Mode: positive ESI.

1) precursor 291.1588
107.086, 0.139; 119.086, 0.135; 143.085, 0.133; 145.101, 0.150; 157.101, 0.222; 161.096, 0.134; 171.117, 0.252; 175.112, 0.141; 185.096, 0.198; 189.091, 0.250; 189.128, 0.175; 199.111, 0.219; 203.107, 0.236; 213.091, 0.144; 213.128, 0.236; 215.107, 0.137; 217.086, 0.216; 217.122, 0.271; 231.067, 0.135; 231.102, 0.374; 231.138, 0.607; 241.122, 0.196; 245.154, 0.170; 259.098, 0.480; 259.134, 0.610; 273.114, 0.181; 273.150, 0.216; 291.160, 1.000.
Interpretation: Ion formula C17H23O4+; adduct and structure open. Estimated probability 1.00. Elutes at 294 s.
Peaks: m/z 107.086 C8H11+ (C9H12O4 lost); m/z 119.086 C9H11+ (C8H12O4 lost); m/z 143.085 C11H11+ (C6H12O4 lost); m/z 145.101 C11H13+ (C6H10O4 lost); m/z 157.101 C12H13+ (C5H10O4 lost); m/z 161.096 C11H13O+ (C6H10O3 lost); m/z 171.117 C13H15+ (C4H8O4 lost); m/z 175.112 C12H15O+ (C5H8O3 lost); m/z 185.096 C13H13O+ (C4H10O3 lost); m/z 189.091 C12H13O2+ (C5H10O2 lost); m/z 189.128 C13H17O+ (C4H6O3 lost); m/z 199.111 C14H15O+ (C3H8O3 lost); m/z 203.107 C13H15O2+ (C4H8O2 lost); m/z 213.091 C14H13O2+ (C3H10O2 lost); m/z 213.128 C15H17O+ (C2H6O3 lost); m/z 215.107 C14H15O2+ (C3H8O2 lost); m/z 217.086 C13H13O3+ (C4H10O lost); m/z 217.122 C14H17O2+ (C3H6O2 lost); m/z 231.102 C14H15O3+ (C3H8O lost); m/z 231.138 C15H19O2+ (C2H4O2 lost); m/z 241.122 C16H17O2+ (CH6O2 lost); m/z 245.154 C16H21O2+ (CH2O2 lost); m/z 259.134 C16H19O3+ (CH4O lost); m/z 273.150 C17H21O3+ (H2O lost); m/z 291.160 C17H23O4+ (precursor)

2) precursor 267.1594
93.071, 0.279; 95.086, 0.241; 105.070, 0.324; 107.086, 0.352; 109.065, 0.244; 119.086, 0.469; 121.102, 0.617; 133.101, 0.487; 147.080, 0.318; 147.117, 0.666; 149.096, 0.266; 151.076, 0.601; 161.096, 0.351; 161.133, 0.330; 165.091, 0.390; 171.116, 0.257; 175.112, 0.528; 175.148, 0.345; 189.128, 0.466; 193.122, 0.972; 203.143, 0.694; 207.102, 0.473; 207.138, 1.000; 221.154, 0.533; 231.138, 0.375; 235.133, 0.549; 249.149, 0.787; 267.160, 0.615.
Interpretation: Ion formula C15H23O4+; adduct and structure open. Estimated probability 1.00. Elutes at 294 s.
Peaks: m/z 93.071 C7H9+ (C8H14O4 lost); m/z 95.086 C7H11+ (C8H12O4 lost); m/z 105.070 C8H9+ (C7H14O4 lost); m/z 107.086 C8H11+ (C7H12O4 lost); m/z 109.065 C7H9O+ (C8H14O3 lost); m/z 119.086 C9H11+ (C6H12O4 lost); m/z 121.102 C9H13+ (C6H10O4 lost); m/z 133.101 C10H13+ (C5H10O4 lost); m/z 147.080 C10H11O+ (C5H12O3 lost); m/z 147.117 C11H15+ (C4H8O4 lost); m/z 149.096 C10H13O+ (C5H10O3 lost); m/z 151.076 C9H11O2+ (C6H12O2 lost); m/z 161.096 C11H13O+ (C4H10O3 lost); m/z 161.133 C12H17+ (C3H6O4 lost); m/z 165.091 C10H13O2+ (C5H10O2 lost); m/z 171.116 C13H15+ (C2H8O4 lost); m/z 175.112 C12H15O+ (C3H8O3 lost); m/z 175.148 C13H19+ (C2H4O4 lost); m/z 189.128 C13H17O+ (C2H6O3 lost); m/z 193.122 C12H17O2+ (C3H6O2 lost); m/z 203.143 C14H19O+ (CH2O2 + H2O lost); m/z 207.102 C12H15O3+ (C3H8O lost); m/z 207.138 C13H19O2+ (C2H4O2 lost); m/z 221.154 C14H21O2+ (CH2O2 lost); m/z 231.138 C15H19O2+ (2 H2O lost); m/z 235.133 C14H19O3+ (CH4O lost); m/z 249.149 C15H21O3+ (H2O lost); m/z 267.160 C15H23O4+ (precursor)

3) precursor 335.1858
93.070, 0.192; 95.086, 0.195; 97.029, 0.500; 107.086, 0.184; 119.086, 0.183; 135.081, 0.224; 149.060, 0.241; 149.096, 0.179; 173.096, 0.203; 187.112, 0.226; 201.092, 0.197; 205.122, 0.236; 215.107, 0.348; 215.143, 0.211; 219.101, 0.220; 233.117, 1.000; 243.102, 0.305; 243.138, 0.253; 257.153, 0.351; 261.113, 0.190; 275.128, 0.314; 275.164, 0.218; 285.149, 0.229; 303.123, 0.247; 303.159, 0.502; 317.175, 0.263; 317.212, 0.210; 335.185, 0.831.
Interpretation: Ion formula C19H27O5+; adduct and structure open. Estimated probability 1.00. Elutes at 295 s.
Peaks: m/z 93.070 C7H9+; m/z 95.086 C7H11+; m/z 97.029 C5H5O2+; m/z 107.086 C8H11+; m/z 119.086 C9H11+; m/z 135.081 C9H11O+; m/z 149.060 C9H9O2+ (C10H18O3 lost); m/z 149.096 C10H13O+ (C9H14O4 lost); m/z 173.096 C12H13O+ (C7H14O4 lost); m/z 187.112 C13H15O+ (C6H12O4 lost); m/z 201.092 C13H13O2+ (C6H14O3 lost); m/z 205.122 C13H17O2+ (C6H10O3 lost); m/z 215.107 C14H15O2+ (C5H12O3 lost); m/z 215.143 C15H19O+ (C4H8O4 lost); m/z 219.101 C13H15O3+ (C6H12O2 lost); m/z 233.117 C14H17O3+ (C5H10O2 lost); m/z 243.138 C16H19O2+ (C3H8O3 lost); m/z 257.153 C17H21O2+ (C2H6O3 lost); m/z 261.113 C15H17O4+ (C4H10O lost); m/z 275.128 C16H19O4+ (C3H8O lost); m/z 275.164 C17H23O3+ (C2H4O2 lost); m/z 285.149 C18H21O3+ (CH6O2 lost); m/z 303.159 C18H23O4+ (CH4O lost); m/z 317.175 C19H25O4+ (H2O lost); m/z 335.185 C19H27O5+ (precursor)

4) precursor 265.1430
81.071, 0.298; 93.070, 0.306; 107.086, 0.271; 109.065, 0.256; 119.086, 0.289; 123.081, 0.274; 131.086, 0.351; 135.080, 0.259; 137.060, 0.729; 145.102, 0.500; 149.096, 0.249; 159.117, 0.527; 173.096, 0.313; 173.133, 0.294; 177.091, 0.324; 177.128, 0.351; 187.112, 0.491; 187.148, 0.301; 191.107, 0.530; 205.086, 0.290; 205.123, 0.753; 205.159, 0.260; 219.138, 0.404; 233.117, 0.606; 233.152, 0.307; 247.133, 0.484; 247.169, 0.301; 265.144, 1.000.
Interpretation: Ion formula C15H21O4+; adduct and structure open. Estimated probability 1.00. Elutes at 296 s.
Peaks: m/z 81.071 C6H9+ (C9H12O4 lost); m/z 93.070 C7H9+ (C8H12O4 lost); m/z 107.086 C8H11+ (C7H10O4 lost); m/z 109.065 C7H9O+ (C8H12O3 lost); m/z 119.086 C9H11+ (C6H10O4 lost); m/z 123.081 C8H11O+ (C7H10O3 lost); m/z 131.086 C10H11+ (C5H10O4 lost); m/z 135.080 C9H11O+ (C6H10O3 lost); m/z 137.060 C8H9O2+ (C7H12O2 lost); m/z 145.102 C11H13+ (C4H8O4 lost); m/z 149.096 C10H13O+ (C5H8O3 lost); m/z 159.117 C12H15+ (C3H6O4 lost); m/z 173.096 C12H13O+ (C3H8O3 lost); m/z 173.133 C13H17+ (C2H4O4 lost); m/z 177.091 C11H13O2+ (C4H8O2 lost); m/z 177.128 C12H17O+ (C3H4O3 lost); m/z 187.112 C13H15O+ (C2H6O3 lost); m/z 187.148 C14H19+ (CH2O4 lost); m/z 191.107 C12H15O2+ (C3H6O2 lost); m/z 205.086 C12H13O3+ (C3H8O lost); m/z 205.123 C13H17O2+ (C2H4O2 lost); m/z 219.138 C14H19O2+ (CH2O2 lost); m/z 233.117 C14H17O3+ (CH4O lost); m/z 247.133 C15H19O3+ (H2O lost); m/z 265.144 C15H21O4+ (precursor)

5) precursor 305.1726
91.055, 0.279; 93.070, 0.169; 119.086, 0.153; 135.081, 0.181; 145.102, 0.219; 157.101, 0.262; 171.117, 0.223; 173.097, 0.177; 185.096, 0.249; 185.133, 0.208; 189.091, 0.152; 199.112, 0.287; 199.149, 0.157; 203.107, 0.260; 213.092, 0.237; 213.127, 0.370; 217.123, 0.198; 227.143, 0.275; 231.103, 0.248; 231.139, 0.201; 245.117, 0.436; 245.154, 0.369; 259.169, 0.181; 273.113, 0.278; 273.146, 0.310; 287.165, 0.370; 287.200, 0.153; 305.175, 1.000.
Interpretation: Ion formula C18H25O4+; adduct and structure open. Estimated probability 1.00. Elutes at 297 s.
Peaks: m/z 91.055 C7H7+; m/z 93.070 C7H9+; m/z 119.086 C9H11+ (C9H14O4 lost); m/z 135.081 C9H11O+ (C9H14O3 lost); m/z 145.102 C11H13+ (C7H12O4 lost); m/z 157.101 C12H13+ (C6H12O4 lost); m/z 171.117 C13H15+ (C5H10O4 lost); m/z 173.097 C12H13O+ (C6H12O3 lost); m/z 185.096 C13H13O+ (C5H12O3 lost); m/z 185.133 C14H17+ (C4H8O4 lost); m/z 189.091 C12H13O2+ (C6H12O2 lost); m/z 199.112 C14H15O+ (C4H10O3 lost); m/z 199.149 C15H19+ (C3H6O4 lost); m/z 203.107 C13H15O2+ (C5H10O2 lost); m/z 213.127 C15H17O+ (C3H8O3 lost); m/z 217.123 C14H17O2+ (C4H8O2 lost); m/z 227.143 C16H19O+ (C2H6O3 lost); m/z 231.103 C14H15O3+ (C4H10O lost); m/z 231.139 C15H19O2+ (C3H6O2 lost); m/z 245.117 C15H17O3+ (C3H8O lost); m/z 245.154 C16H21O2+ (C2H4O2 lost); m/z 259.169 C17H23O2+ (CH2O2 lost); m/z 287.165 C18H23O3+ (H2O lost); m/z 305.175 C18H25O4+ (precursor)

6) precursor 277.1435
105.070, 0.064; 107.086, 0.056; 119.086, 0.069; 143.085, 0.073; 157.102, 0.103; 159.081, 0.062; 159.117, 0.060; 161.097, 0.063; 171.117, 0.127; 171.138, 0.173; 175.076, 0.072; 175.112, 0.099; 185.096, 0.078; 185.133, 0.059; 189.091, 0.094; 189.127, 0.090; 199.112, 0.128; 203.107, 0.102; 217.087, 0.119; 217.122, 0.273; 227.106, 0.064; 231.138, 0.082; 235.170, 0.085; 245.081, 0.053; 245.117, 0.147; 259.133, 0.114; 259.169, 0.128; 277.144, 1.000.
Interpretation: Ion formula C16H21O4+; adduct and structure open. Estimated probability 1.00. Elutes at 300 s.
Peaks: m/z 105.070 C8H9+ (C8H12O4 lost); m/z 107.086 C8H11+ (C8H10O4 lost); m/z 119.086 C9H11+ (C7H10O4 lost); m/z 143.085 C11H11+ (C5H10O4 lost); m/z 157.102 C12H13+ (C4H8O4 lost); m/z 159.081 C11H11O+ (C5H10O3 lost); m/z 159.117 C12H15+ (C4H6O4 lost); m/z 161.097 C11H13O+ (C5H8O3 lost); m/z 171.117 C13H15+ (C3H6O4 lost); m/z 175.076 C11H11O2+ (C5H10O2 lost); m/z 175.112 C12H15O+ (C4H6O3 lost); m/z 185.096 C13H13O+ (C3H8O3 lost); m/z 185.133 C14H17+ (C2H4O4 lost); m/z 189.091 C12H13O2+ (C4H8O2 lost); m/z 189.127 C13H17O+ (C3H4O3 lost); m/z 199.112 C14H15O+ (C2H6O3 lost); m/z 203.107 C13H15O2+ (C3H6O2 lost); m/z 217.087 C13H13O3+ (C3H8O lost); m/z 217.122 C14H17O2+ (C2H4O2 lost); m/z 227.106 C15H15O2+ (CH6O2 lost); m/z 231.138 C15H19O2+ (CH2O2 lost); m/z 245.117 C15H17O3+ (CH4O lost); m/z 259.133 C16H19O3+ (H2O lost); m/z 277.144 C16H21O4+ (precursor)

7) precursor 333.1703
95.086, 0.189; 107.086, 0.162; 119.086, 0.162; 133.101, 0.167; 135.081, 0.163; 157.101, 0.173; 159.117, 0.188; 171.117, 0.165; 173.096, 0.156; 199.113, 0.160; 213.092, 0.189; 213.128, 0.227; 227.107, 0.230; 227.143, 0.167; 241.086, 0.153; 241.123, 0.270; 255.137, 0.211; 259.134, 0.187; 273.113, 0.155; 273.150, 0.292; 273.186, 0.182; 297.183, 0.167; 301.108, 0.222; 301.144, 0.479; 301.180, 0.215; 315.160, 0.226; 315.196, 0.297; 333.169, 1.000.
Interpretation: Ion formula C19H25O5+; adduct and structure open. Estimated probability 1.00. Elutes at 300 s.
Peaks: m/z 95.086 C7H11+; m/z 107.086 C8H11+; m/z 119.086 C9H11+; m/z 133.101 C10H13+; m/z 135.081 C9H11O+ (C10H14O4 lost); m/z 157.101 C12H13+ (C7H12O5 lost); m/z 159.117 C12H15+ (C7H10O5 lost); m/z 171.117 C13H15+ (C6H10O5 lost); m/z 173.096 C12H13O+ (C7H12O4 lost); m/z 199.113 C14H15O+ (C5H10O4 lost); m/z 213.092 C14H13O2+ (C5H12O3 lost); m/z 213.128 C15H17O+ (C4H8O4 lost); m/z 227.107 C15H15O2+ (C4H10O3 lost); m/z 227.143 C16H19O+ (C3H6O4 lost); m/z 241.123 C16H17O2+ (C3H8O3 lost); m/z 255.137 C17H19O2+ (C2H6O3 lost); m/z 259.134 C16H19O3+ (C3H6O2 lost); m/z 273.113 C16H17O4+ (C3H8O lost); m/z 273.150 C17H21O3+ (C2H4O2 lost); m/z 301.144 C18H21O4+ (CH4O lost); m/z 315.160 C19H23O4+ (H2O lost); m/z 333.169 C19H25O5+ (precursor)

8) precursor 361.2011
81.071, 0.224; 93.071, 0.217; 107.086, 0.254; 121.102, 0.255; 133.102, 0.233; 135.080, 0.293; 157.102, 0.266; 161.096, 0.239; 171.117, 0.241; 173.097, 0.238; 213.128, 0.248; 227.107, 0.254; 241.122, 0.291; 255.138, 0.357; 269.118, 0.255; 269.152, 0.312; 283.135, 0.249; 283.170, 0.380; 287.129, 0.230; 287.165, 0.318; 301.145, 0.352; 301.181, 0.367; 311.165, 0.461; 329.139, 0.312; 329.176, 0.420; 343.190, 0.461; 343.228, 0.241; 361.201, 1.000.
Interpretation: Ion formula C21H29O5+; adduct and structure open. Estimated probability 1.00. Elutes at 302 s.
Peaks: m/z 81.071 C6H9+; m/z 93.071 C7H9+; m/z 107.086 C8H11+; m/z 121.102 C9H13+; m/z 133.102 C10H13+; m/z 135.080 C9H11O+; m/z 157.102 C12H13+; m/z 161.096 C11H13O+; m/z 171.117 C13H15+ (C8H14O5 lost); m/z 173.097 C12H13O+ (C9H16O4 lost); m/z 213.128 C15H17O+ (C6H12O4 lost); m/z 227.107 C15H15O2+ (C6H14O3 lost); m/z 241.122 C16H17O2+ (C5H12O3 lost); m/z 255.138 C17H19O2+ (C4H10O3 lost); m/z 283.135 C18H19O3+ (C3H10O2 lost); m/z 283.170 C19H23O2+ (C2H6O3 lost); m/z 287.129 C17H19O4+ (C4H10O lost); m/z 287.165 C18H23O3+ (C3H6O2 lost); m/z 301.145 C18H21O4+ (C3H8O lost); m/z 301.181 C19H25O3+ (C2H4O2 lost); m/z 311.165 C20H23O3+ (CH6O2 lost); m/z 329.176 C20H25O4+ (CH4O lost); m/z 343.190 C21H27O4+ (H2O lost); m/z 361.201 C21H29O5+ (precursor)

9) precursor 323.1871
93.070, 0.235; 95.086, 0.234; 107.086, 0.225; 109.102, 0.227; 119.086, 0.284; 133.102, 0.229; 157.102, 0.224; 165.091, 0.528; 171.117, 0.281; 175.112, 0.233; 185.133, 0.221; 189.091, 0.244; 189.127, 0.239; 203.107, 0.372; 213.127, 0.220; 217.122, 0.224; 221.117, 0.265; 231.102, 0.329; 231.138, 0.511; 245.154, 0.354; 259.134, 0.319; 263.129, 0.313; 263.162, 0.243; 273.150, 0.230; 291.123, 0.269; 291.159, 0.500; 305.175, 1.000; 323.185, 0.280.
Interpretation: Ion formula C18H27O5+; adduct and structure open. Estimated probability 0.99. Elutes at 303 s.
Peaks: m/z 93.070 C7H9+; m/z 95.086 C7H11+; m/z 107.086 C8H11+; m/z 109.102 C8H13+; m/z 119.086 C9H11+; m/z 133.102 C10H13+ (C8H14O5 lost); m/z 157.102 C12H13+ (C6H14O5 lost); m/z 165.091 C10H13O2+ (C8H14O3 lost); m/z 171.117 C13H15+ (C5H12O5 lost); m/z 175.112 C12H15O+ (C6H12O4 lost); m/z 185.133 C14H17+ (C4H10O5 lost); m/z 189.091 C12H13O2+ (C6H14O3 lost); m/z 189.127 C13H17O+ (C5H10O4 lost); m/z 203.107 C13H15O2+ (C5H12O3 lost); m/z 213.127 C15H17O+ (C3H10O4 lost); m/z 217.122 C14H17O2+ (C4H10O3 lost); m/z 221.117 C13H17O3+ (C5H10O2 lost); m/z 231.138 C15H19O2+ (C3H8O3 lost); m/z 245.154 C16H21O2+ (C2H6O3 lost); m/z 259.134 C16H19O3+ (C2H8O2 lost); m/z 263.129 C15H19O4+ (C3H8O lost); m/z 273.150 C17H21O3+ (CH6O2 lost); m/z 291.159 C17H23O4+ (CH4O lost); m/z 305.175 C18H25O4+ (H2O lost); m/z 323.185 C18H27O5+ (precursor)

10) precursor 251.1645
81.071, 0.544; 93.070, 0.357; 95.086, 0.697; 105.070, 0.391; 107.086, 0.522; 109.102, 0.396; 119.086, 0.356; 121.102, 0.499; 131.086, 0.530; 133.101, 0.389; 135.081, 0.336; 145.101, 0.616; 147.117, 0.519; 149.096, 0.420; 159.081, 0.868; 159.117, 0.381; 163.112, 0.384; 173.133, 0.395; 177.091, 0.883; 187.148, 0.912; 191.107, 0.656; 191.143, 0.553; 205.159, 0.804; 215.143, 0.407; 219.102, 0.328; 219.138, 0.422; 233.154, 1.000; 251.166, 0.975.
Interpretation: Likely formula C15H22O3 ([M+H]+, ion C15H23O3+). Estimated probability 0.86. Elutes at 304 s.
Peaks: m/z 81.071 C6H9+ (C9H14O3 lost); m/z 93.070 C7H9+ (C8H14O3 lost); m/z 95.086 C7H11+ (C8H12O3 lost); m/z 105.070 C8H9+ (C7H14O3 lost); m/z 107.086 C8H11+ (C7H12O3 lost); m/z 109.102 C8H13+ (C7H10O3 lost); m/z 119.086 C9H11+ (C6H12O3 lost); m/z 121.102 C9H13+ (C6H10O3 lost); m/z 131.086 C10H11+ (C5H12O3 lost); m/z 133.101 C10H13+ (C5H10O3 lost); m/z 135.081 C9H11O+ (C6H12O2 lost); m/z 145.101 C11H13+ (C4H10O3 lost); m/z 147.117 C11H15+ (C4H8O3 lost); m/z 149.096 C10H13O+ (C5H10O2 lost); m/z 159.117 C12H15+ (C3H8O3 lost); m/z 163.112 C11H15O+ (C4H8O2 lost); m/z 173.133 C13H17+ (C2H6O3 lost); m/z 177.091 C11H13O2+ (C4H10O lost); m/z 187.148 C14H19+ (CH2O2 + H2O lost); m/z 191.107 C12H15O2+ (C3H8O lost); m/z 191.143 C13H19O+ (C2H4O2 lost); m/z 205.159 C14H21O+ (CH2O2 lost); m/z 215.143 C15H19O+ (2 H2O lost); m/z 219.138 C14H19O2+ (CH4O lost); m/z 233.154 C15H21O2+ (H2O lost); m/z 251.166 C15H23O3+ (precursor)

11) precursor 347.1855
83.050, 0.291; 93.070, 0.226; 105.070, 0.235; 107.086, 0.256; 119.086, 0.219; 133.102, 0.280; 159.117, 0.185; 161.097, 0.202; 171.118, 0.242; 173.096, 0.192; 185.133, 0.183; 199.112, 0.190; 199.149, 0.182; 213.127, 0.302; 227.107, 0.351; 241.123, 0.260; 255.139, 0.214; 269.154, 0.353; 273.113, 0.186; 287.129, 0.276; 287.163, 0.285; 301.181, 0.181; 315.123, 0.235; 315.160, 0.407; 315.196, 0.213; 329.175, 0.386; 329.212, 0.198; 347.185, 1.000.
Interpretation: Ion formula C20H27O5+; adduct and structure open. Estimated probability 0.99. Elutes at 305 s.
Peaks: m/z 83.050 C5H7O+; m/z 93.070 C7H9+; m/z 105.070 C8H9+; m/z 107.086 C8H11+; m/z 119.086 C9H11+; m/z 133.102 C10H13+; m/z 159.117 C12H15+ (C8H12O5 lost); m/z 161.097 C11H13O+ (C9H14O4 lost); m/z 171.118 C13H15+ (C7H12O5 lost); m/z 173.096 C12H13O+ (C8H14O4 lost); m/z 185.133 C14H17+ (C6H10O5 lost); m/z 199.112 C14H15O+ (C6H12O4 lost); m/z 199.149 C15H19+ (C5H8O5 lost); m/z 213.127 C15H17O+ (C5H10O4 lost); m/z 227.107 C15H15O2+ (C5H12O3 lost); m/z 241.123 C16H17O2+ (C4H10O3 lost); m/z 255.139 C17H19O2+ (C3H8O3 lost); m/z 269.154 C18H21O2+ (C2H6O3 lost); m/z 273.113 C16H17O4+ (C4H10O lost); m/z 287.129 C17H19O4+ (C3H8O lost); m/z 287.163 C18H23O3+ (C2H4O2 lost); m/z 301.181 C19H25O3+ (CH2O2 lost); m/z 315.160 C19H23O4+ (CH4O lost); m/z 329.175 C20H25O4+ (H2O lost); m/z 347.185 C20H27O5+ (precursor)

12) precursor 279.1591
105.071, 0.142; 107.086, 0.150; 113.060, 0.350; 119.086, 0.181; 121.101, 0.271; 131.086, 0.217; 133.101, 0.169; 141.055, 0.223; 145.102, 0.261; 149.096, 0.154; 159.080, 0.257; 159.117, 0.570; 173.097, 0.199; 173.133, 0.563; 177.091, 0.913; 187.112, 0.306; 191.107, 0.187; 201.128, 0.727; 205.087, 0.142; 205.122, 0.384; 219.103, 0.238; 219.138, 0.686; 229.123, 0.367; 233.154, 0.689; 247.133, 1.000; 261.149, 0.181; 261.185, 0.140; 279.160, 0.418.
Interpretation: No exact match. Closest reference: artemisinin, CC1CCC2C(C)C(=O)OC3OC4(C)CCC1C32OO4 ([M+H-H2O]+ 265.1434), shifted by +14.0157 (+CH2). That gives C16H23O4+. The link is tentative. Elutes at 306 s.
Peaks: m/z 105.071 C8H9+ (C8H14O4 lost); m/z 107.086 C8H11+ (C8H12O4 lost); m/z 113.060 C6H9O2+ (C10H14O2 lost); m/z 119.086 C9H11+ (C7H12O4 lost); m/z 121.101 C9H13+ (C7H10O4 lost); m/z 131.086 C10H11+ (C6H12O4 lost); m/z 133.101 C10H13+ (C6H10O4 lost); m/z 145.102 C11H13+ (C5H10O4 lost); m/z 149.096 C10H13O+ (C6H10O3 lost); m/z 159.080 C11H11O+ (C5H12O3 lost); m/z 159.117 C12H15+ (C4H8O4 lost); m/z 173.097 C12H13O+ (C4H10O3 lost); m/z 173.133 C13H17+ (C3H6O4 lost); m/z 177.091 C11H13O2+ (C5H10O2 lost); m/z 187.112 C13H15O+ (C3H8O3 lost); m/z 191.107 C12H15O2+ (C4H8O2 lost); m/z 201.128 C14H17O+ (C2H6O3 lost); m/z 205.122 C13H17O2+ (C3H6O2 lost); m/z 219.138 C14H19O2+ (C2H4O2 lost); m/z 229.123 C15H17O2+ (CH6O2 lost); m/z 233.154 C15H21O2+ (CH2O2 lost); m/z 247.133 C15H19O3+ (CH4O lost); m/z 261.149 C16H21O3+ (H2O lost); m/z 279.160 C16H23O4+ (precursor)

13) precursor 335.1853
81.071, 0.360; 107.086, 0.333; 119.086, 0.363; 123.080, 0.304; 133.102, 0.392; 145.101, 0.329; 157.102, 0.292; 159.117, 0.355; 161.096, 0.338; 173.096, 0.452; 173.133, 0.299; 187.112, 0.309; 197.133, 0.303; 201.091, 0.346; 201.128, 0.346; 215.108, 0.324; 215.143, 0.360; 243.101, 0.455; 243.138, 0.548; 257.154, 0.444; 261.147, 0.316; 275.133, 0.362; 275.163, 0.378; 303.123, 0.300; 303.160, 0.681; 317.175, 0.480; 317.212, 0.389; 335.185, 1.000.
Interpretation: Ion formula C19H27O5+; adduct and structure open. Estimated probability 0.96. Elutes at 306 s.
Peaks: m/z 81.071 C6H9+; m/z 107.086 C8H11+; m/z 119.086 C9H11+; m/z 123.080 C8H11O+; m/z 133.102 C10H13+; m/z 145.101 C11H13+ (C8H14O5 lost); m/z 157.102 C12H13+ (C7H14O5 lost); m/z 159.117 C12H15+ (C7H12O5 lost); m/z 161.096 C11H13O+ (C8H14O4 lost); m/z 173.096 C12H13O+ (C7H14O4 lost); m/z 173.133 C13H17+ (C6H10O5 lost); m/z 187.112 C13H15O+ (C6H12O4 lost); m/z 197.133 C15H17+ (C4H10O5 lost); m/z 201.091 C13H13O2+ (C6H14O3 lost); m/z 201.128 C14H17O+ (C5H10O4 lost); m/z 215.108 C14H15O2+ (C5H12O3 lost); m/z 215.143 C15H19O+ (C4H8O4 lost); m/z 243.138 C16H19O2+ (C3H8O3 lost); m/z 257.154 C17H21O2+ (C2H6O3 lost); m/z 303.160 C18H23O4+ (CH4O lost); m/z 317.175 C19H25O4+ (H2O lost); m/z 335.185 C19H27O5+ (precursor)

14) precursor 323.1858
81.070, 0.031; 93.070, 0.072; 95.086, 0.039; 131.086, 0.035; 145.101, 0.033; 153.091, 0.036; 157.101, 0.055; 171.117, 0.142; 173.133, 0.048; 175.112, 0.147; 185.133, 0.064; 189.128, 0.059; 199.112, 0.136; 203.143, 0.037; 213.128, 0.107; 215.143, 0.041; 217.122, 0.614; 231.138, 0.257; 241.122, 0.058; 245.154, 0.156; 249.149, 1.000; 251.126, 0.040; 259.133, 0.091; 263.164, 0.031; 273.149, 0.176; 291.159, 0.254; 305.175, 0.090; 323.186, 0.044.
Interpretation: Ion formula C18H27O5+; adduct and structure open. Estimated probability 1.00. Elutes at 311 s.
Peaks: m/z 93.070 C7H9+; m/z 157.101 C12H13+ (C6H14O5 lost); m/z 171.117 C13H15+ (C5H12O5 lost); m/z 173.133 C13H17+ (C5H10O5 lost); m/z 175.112 C12H15O+ (C6H12O4 lost); m/z 185.133 C14H17+ (C4H10O5 lost); m/z 189.128 C13H17O+ (C5H10O4 lost); m/z 213.128 C15H17O+ (C3H10O4 lost); m/z 215.143 C15H19O+ (C3H8O4 lost); m/z 217.122 C14H17O2+ (C4H10O3 lost); m/z 231.138 C15H19O2+ (C3H8O3 lost); m/z 241.122 C16H17O2+ (C2H10O3 lost); m/z 245.154 C16H21O2+ (C2H6O3 lost); m/z 249.149 C15H21O3+ (C3H6O2 lost); m/z 259.133 C16H19O3+ (C2H8O2 lost); m/z 273.149 C17H21O3+ (CH6O2 lost); m/z 291.159 C17H23O4+ (CH4O lost); m/z 305.175 C18H25O4+ (H2O lost); m/z 323.186 C18H27O5+ (precursor)

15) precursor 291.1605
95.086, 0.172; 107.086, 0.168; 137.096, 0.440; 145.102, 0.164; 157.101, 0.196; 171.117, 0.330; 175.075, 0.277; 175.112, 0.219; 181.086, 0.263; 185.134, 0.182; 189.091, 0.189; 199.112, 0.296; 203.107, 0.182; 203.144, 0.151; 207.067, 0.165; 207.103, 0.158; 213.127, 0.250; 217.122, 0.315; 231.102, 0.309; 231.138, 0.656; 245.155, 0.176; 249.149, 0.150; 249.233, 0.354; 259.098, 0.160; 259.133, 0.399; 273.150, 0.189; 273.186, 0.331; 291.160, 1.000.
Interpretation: Ion formula C17H23O4+; adduct and structure open. Estimated probability 1.00. Elutes at 312 s.
Peaks: m/z 95.086 C7H11+ (C10H12O4 lost); m/z 107.086 C8H11+ (C9H12O4 lost); m/z 137.096 C9H13O+ (C8H10O3 lost); m/z 145.102 C11H13+ (C6H10O4 lost); m/z 157.101 C12H13+ (C5H10O4 lost); m/z 171.117 C13H15+ (C4H8O4 lost); m/z 175.075 C11H11O2+ (C6H12O2 lost); m/z 175.112 C12H15O+ (C5H8O3 lost); m/z 181.086 C10H13O3+ (C7H10O lost); m/z 185.134 C14H17+ (C3H6O4 lost); m/z 189.091 C12H13O2+ (C5H10O2 lost); m/z 199.112 C14H15O+ (C3H8O3 lost); m/z 203.107 C13H15O2+ (C4H8O2 lost); m/z 203.144 C14H19O+ (C3H4O3 lost); m/z 207.067 C11H11O4+ (C6H12 lost); m/z 207.103 C12H15O3+ (C5H8O lost); m/z 213.127 C15H17O+ (C2H6O3 lost); m/z 217.122 C14H17O2+ (C3H6O2 lost); m/z 231.102 C14H15O3+ (C3H8O lost); m/z 231.138 C15H19O2+ (C2H4O2 lost); m/z 245.155 C16H21O2+ (CH2O2 lost); m/z 249.149 C15H21O3+ (C2H2O lost); m/z 259.133 C16H19O3+ (CH4O lost); m/z 273.150 C17H21O3+ (H2O lost); m/z 291.160 C17H23O4+ (precursor)

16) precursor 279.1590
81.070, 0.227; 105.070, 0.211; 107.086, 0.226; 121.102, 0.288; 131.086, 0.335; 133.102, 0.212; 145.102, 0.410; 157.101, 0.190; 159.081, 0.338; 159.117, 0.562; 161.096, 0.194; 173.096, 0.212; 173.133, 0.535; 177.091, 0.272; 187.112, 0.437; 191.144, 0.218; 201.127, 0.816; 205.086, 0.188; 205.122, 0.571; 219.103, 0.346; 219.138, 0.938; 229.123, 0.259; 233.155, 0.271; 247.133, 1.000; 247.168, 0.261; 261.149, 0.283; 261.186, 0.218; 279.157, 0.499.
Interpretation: Ion formula C16H23O4+; adduct and structure open. Estimated probability 1.00. Elutes at 314 s.
Peaks: m/z 81.070 C6H9+ (C10H14O4 lost); m/z 105.070 C8H9+ (C8H14O4 lost); m/z 107.086 C8H11+ (C8H12O4 lost); m/z 121.102 C9H13+ (C7H10O4 lost); m/z 131.086 C10H11+ (C6H12O4 lost); m/z 133.102 C10H13+ (C6H10O4 lost); m/z 145.102 C11H13+ (C5H10O4 lost); m/z 157.101 C12H13+ (C4H10O4 lost); m/z 159.081 C11H11O+ (C5H12O3 lost); m/z 159.117 C12H15+ (C4H8O4 lost); m/z 161.096 C11H13O+ (C5H10O3 lost); m/z 173.096 C12H13O+ (C4H10O3 lost); m/z 173.133 C13H17+ (C3H6O4 lost); m/z 177.091 C11H13O2+ (C5H10O2 lost); m/z 187.112 C13H15O+ (C3H8O3 lost); m/z 191.144 C13H19O+ (C3H4O3 lost); m/z 201.127 C14H17O+ (C2H6O3 lost); m/z 205.086 C12H13O3+ (C4H10O lost); m/z 205.122 C13H17O2+ (C3H6O2 lost); m/z 219.103 C13H15O3+ (C3H8O lost); m/z 219.138 C14H19O2+ (C2H4O2 lost); m/z 229.123 C15H17O2+ (CH6O2 lost); m/z 233.155 C15H21O2+ (CH2O2 lost); m/z 247.133 C15H19O3+ (CH4O lost); m/z 261.149 C16H21O3+ (H2O lost); m/z 279.157 C16H23O4+ (precursor)

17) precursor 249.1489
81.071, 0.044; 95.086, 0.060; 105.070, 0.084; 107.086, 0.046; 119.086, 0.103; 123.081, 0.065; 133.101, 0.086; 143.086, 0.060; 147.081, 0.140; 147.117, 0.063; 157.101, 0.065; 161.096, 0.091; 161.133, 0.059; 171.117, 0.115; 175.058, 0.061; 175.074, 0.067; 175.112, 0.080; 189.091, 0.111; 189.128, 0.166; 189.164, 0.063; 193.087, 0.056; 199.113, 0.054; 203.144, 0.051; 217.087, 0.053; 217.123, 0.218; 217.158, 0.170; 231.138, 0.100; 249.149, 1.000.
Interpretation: Ion formula C15H21O3+; adduct and structure open. Estimated probability 1.00. Elutes at 315 s.
Peaks: m/z 81.071 C6H9+ (C9H12O3 lost); m/z 95.086 C7H11+ (C8H10O3 lost); m/z 105.070 C8H9+ (C7H12O3 lost); m/z 107.086 C8H11+ (C7H10O3 lost); m/z 119.086 C9H11+ (C6H10O3 lost); m/z 123.081 C8H11O+ (C7H10O2 lost); m/z 133.101 C10H13+ (C5H8O3 lost); m/z 143.086 C11H11+ (C4H10O3 lost); m/z 147.081 C10H11O+ (C5H10O2 lost); m/z 147.117 C11H15+ (C4H6O3 lost); m/z 157.101 C12H13+ (C3H8O3 lost); m/z 161.096 C11H13O+ (C4H8O2 lost); m/z 161.133 C12H17+ (C3H4O3 lost); m/z 171.117 C13H15+ (C2H6O3 lost); m/z 175.112 C12H15O+ (C3H6O2 lost); m/z 189.091 C12H13O2+ (C3H8O lost); m/z 189.128 C13H17O+ (C2H4O2 lost); m/z 193.087 C11H13O3+ (C4H8 lost); m/z 199.113 C14H15O+ (CH6O2 lost); m/z 203.144 C14H19O+ (CH2O2 lost); m/z 217.123 C14H17O2+ (CH4O lost); m/z 231.138 C15H19O2+ (H2O lost); m/z 249.149 C15H21O3+ (precursor)

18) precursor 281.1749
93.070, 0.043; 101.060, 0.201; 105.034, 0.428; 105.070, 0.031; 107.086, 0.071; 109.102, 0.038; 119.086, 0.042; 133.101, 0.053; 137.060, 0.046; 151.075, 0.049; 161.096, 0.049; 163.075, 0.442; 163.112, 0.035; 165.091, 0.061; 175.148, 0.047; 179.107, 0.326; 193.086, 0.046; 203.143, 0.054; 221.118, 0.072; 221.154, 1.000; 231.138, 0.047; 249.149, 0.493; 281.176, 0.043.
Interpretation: Ion formula C16H25O4+; adduct and structure open. Estimated probability 1.00. Elutes at 319 s.
Peaks: m/z 93.070 C7H9+ (C9H16O4 lost); m/z 101.060 C5H9O2+ (C11H16O2 lost); m/z 105.034 C7H5O+ (C9H20O3 lost); m/z 107.086 C8H11+ (C8H14O4 lost); m/z 119.086 C9H11+ (C7H14O4 lost); m/z 133.101 C10H13+ (C6H12O4 lost); m/z 137.060 C8H9O2+ (C8H16O2 lost); m/z 151.075 C9H11O2+ (C7H14O2 lost); m/z 161.096 C11H13O+ (C5H12O3 lost); m/z 163.075 C10H11O2+ (C6H14O2 lost); m/z 165.091 C10H13O2+ (C6H12O2 lost); m/z 175.148 C13H19+ (C3H6O4 lost); m/z 179.107 C11H15O2+ (C5H10O2 lost); m/z 193.086 C11H13O3+ (C5H12O lost); m/z 203.143 C14H19O+ (C2H6O3 lost); m/z 221.118 C13H17O3+ (C3H8O lost); m/z 221.154 C14H21O2+ (C2H4O2 lost); m/z 231.138 C15H19O2+ (CH6O2 lost); m/z 249.149 C15H21O3+ (CH4O lost); m/z 281.176 C16H25O4+ (precursor)

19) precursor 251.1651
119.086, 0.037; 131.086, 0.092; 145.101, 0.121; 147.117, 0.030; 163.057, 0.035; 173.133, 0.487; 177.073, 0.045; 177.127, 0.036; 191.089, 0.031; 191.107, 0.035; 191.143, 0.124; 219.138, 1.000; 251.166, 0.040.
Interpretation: Ion formula C15H23O3+; adduct and structure open. Estimated probability 1.00. Elutes at 321 s.
Peaks: m/z 131.086 C10H11+ (C5H12O3 lost); m/z 145.101 C11H13+ (C4H10O3 lost); m/z 173.133 C13H17+ (C2H6O3 lost); m/z 191.143 C13H19O+ (C2H4O2 lost); m/z 219.138 C14H19O2+ (CH4O lost); m/z 251.166 C15H23O3+ (precursor)

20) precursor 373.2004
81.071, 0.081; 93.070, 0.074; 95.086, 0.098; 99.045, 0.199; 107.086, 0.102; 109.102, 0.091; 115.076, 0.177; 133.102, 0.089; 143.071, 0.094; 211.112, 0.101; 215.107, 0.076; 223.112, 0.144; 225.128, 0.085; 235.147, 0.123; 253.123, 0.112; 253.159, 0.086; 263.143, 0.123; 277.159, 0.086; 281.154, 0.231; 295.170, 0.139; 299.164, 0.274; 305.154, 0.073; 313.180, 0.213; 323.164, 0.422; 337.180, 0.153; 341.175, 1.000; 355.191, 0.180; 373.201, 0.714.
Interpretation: Ion formula C22H29O5+; adduct and structure open. Estimated probability 0.98. Elutes at 324 s.
Peaks: m/z 81.071 C6H9+; m/z 93.070 C7H9+; m/z 95.086 C7H11+; m/z 99.045 C5H7O2+; m/z 107.086 C8H11+; m/z 109.102 C8H13+; m/z 115.076 C6H11O2+; m/z 133.102 C10H13+; m/z 143.071 C7H11O3+; m/z 211.112 C15H15O+ (C7H14O4 lost); m/z 215.107 C14H15O2+ (C8H14O3 lost); m/z 223.112 C16H15O+ (C6H14O4 lost); m/z 225.128 C16H17O+ (C6H12O4 lost); m/z 235.147 C18H19+ (C4H10O5 lost); m/z 253.123 C17H17O2+ (C5H12O3 lost); m/z 253.159 C18H21O+ (C4H8O4 lost); m/z 263.143 C19H19O+ (C3H10O4 lost); m/z 277.159 C20H21O+ (C2H8O4 lost); m/z 281.154 C19H21O2+ (C3H8O3 lost); m/z 295.170 C20H23O2+ (C2H6O3 lost); m/z 299.164 C19H23O3+ (C3H6O2 lost); m/z 305.154 C21H21O2+ (CH8O3 lost); m/z 313.180 C20H25O3+ (C2H4O2 lost); m/z 323.164 C21H23O3+ (CH6O2 lost); m/z 337.180 C22H25O3+ (2 H2O lost); m/z 341.175 C21H25O4+ (CH4O lost); m/z 355.191 C22H27O4+ (H2O lost); m/z 373.201 C22H29O5+ (precursor)

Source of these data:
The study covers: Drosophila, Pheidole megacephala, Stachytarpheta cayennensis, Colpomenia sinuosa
Mass spectrometer: Q Exactive
Material: seawater dissolved organic matter
Method: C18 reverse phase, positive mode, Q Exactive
Latitude and longitude as deposited: 21.62 N, 158.02 W
Extract: methanol (100%)
Study: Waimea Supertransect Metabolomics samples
